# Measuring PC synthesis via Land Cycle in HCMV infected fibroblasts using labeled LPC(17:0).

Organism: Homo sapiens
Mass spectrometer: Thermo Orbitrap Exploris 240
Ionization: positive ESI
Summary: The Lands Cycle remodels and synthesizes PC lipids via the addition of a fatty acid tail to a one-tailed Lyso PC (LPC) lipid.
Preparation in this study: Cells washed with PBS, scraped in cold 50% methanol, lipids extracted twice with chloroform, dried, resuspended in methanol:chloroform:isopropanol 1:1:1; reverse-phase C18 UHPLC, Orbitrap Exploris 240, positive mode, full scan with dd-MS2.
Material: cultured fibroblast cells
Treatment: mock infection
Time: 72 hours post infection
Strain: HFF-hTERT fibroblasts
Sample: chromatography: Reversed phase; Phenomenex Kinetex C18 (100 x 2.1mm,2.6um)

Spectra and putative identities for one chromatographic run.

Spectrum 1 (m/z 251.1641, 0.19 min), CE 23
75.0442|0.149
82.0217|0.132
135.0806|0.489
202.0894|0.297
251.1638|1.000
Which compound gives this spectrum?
Ion formula C15H23O3+; adduct and structure open.

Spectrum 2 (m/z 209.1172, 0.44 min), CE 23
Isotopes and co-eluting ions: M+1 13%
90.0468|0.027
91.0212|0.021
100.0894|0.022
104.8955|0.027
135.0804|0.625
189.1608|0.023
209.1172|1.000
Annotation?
Ion formula C12H17O3+; adduct and structure open.

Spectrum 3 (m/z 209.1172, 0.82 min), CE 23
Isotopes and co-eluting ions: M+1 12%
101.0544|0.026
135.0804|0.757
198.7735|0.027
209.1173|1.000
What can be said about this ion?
Ion formula C12H17O3+; adduct and structure open.

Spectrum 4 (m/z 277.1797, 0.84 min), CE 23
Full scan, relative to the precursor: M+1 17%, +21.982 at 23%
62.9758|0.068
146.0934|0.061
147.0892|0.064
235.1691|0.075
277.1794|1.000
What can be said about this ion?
Ion formula C17H25O3+; adduct and structure open.

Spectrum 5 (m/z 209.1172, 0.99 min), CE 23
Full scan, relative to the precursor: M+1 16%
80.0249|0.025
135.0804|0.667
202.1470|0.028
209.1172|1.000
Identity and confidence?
Ion formula C12H17O3+; adduct and structure open.
Chance of each structure for C12H16O3 [M+H]+: ethyl 2-(4-methoxyphenyl)propanoate, CCOC(=O)C(C)c1ccc(OC)cc1, p=0.10 | none of these, p=0.90

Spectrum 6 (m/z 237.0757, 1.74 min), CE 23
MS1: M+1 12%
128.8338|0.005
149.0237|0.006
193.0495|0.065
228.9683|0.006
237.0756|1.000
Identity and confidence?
Ion formula C12H13O5+; adduct and structure open.
Chance of each structure for C12H12O5 [M+H]+: O=C1OCCOCCOC(=O)c2cccc1c2, p=0.15 | 8-methoxy-5-(methoxymethoxy)chromen-2-one, COCOc1ccc(OC)c2oc(=O)ccc12, p=0.05 | 5-methoxy-8-(methoxymethoxy)chromen-2-one, COCOc1ccc(OC)c2ccc(=O)oc12, p=0.05 | none of these, p=0.75

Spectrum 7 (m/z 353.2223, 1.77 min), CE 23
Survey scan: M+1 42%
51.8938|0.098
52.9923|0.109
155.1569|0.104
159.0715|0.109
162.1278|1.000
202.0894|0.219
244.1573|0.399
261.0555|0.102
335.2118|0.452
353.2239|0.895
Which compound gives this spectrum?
Fragment formulas: 335.2118 C22H27N2O+, 162.1278 C11H16N+. Ion formula C22H29N2O2+; adduct and structure open.

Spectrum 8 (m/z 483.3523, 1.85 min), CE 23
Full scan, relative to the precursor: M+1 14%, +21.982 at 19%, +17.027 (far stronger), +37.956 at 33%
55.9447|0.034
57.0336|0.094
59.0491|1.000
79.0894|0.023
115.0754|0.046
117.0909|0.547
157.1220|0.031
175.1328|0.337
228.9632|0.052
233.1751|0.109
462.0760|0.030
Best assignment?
C24H50O9, seen as [M+H]+. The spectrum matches PPG (8), CC(O)COC(C)COC(C)COC(C)COC(C)COC(C)COC(C)COC(C)CO (MSI level 2). Isomers are not excluded. (Organic oxygen compounds > Organooxygen compounds)

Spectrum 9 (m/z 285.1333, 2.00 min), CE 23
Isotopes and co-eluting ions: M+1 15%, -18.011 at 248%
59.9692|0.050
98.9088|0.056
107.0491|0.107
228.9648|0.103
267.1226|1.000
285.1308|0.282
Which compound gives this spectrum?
Best ion formula, uncertain: C14H21O6+.

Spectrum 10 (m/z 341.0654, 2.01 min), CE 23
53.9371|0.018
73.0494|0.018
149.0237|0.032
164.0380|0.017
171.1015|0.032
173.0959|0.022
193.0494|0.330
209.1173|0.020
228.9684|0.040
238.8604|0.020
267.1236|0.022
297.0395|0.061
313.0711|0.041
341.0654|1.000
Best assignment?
Fragment formulas: 313.0711 C17H13O6+, 297.0395 C16H9O6+, 193.0494 C10H9O4+. Ion formula C18H13O7+; adduct and structure open.
Chance of each structure for C18H14O8 [M+H-H2O]+: O=C(O)c1ccccc1C(=O)OCCOC(=O)c1ccccc1C(=O)O, p=0.35 | none of these, p=0.65

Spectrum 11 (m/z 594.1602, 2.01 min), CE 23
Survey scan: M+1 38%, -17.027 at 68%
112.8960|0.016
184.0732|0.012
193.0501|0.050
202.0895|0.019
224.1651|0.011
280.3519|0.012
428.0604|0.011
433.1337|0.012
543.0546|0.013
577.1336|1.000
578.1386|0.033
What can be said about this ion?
Main product ions: 577.1336 C30H25O12+, 193.0501 C10H9O4+. Best ion formula, uncertain: C30H28NO12+.

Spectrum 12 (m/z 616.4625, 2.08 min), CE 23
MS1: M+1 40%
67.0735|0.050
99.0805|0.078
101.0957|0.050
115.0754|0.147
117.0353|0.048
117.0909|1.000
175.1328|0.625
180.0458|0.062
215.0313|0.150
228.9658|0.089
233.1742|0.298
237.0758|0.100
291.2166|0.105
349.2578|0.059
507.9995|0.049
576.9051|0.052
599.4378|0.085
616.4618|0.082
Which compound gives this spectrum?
PPG (10), CC(O)COC(C)COC(C)COC(C)COC(C)COC(C)COC(C)COC(C)COC(C)COC(C)CO or a close isomer (C30H62O11, [M+NH4]+). Class: Organooxygen compounds.
Chance of each structure for C30H62O11 [M+NH4]+: PPG (10), CC(O)COC(C)COC(C)COC(C)COC(C)COC(C)COC(C)COC(C)COC(C)COC(C)CO, p=0.46 | CC(O)COC(C)COC(C)COC(C)COC(C)COCC(C)OCC(C)OCC(C)OCC(C)OCC(C)O, p=0.10 | none of these, p=0.44
